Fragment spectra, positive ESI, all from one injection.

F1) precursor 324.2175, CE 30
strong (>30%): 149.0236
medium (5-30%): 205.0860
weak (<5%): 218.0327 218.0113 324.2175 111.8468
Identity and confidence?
C18H30NO4+; most likely C18H26O4 as [M+NH4]+. No structure assigned. Confidence 0.98. Retention 342 s.
Peak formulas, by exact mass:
  324.2175 C18H30NO4+ (precursor)
  149.0236 C8H5O3+

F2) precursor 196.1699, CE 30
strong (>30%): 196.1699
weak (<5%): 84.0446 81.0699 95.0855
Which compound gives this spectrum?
Ion formula C12H22NO+; adduct and structure open. Confidence 1.00. Retention 342 s.
Peak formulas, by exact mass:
  196.1699 C12H22NO+ (precursor)
  95.0855 C7H11+
  84.0446 C4H6NO+
  81.0699 C6H9+

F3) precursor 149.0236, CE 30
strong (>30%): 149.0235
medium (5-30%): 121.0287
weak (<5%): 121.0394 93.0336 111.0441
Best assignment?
Ion formula C8H5O3+; adduct and structure open. Confidence 1.00. Retention 343 s.
Peak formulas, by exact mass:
  149.0235 C8H5O3+ (precursor)
  121.0287 C7H5O2+ loss of CO
  93.0336 C6H5O+ loss of C2O2

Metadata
Source: Arabidopsis thaliana
Instrument: Thermo Q Exactive HF hybrid Orbitrap
This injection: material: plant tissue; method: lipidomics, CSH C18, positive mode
Study: Arabidopsis Nit1 knockout metabolomics
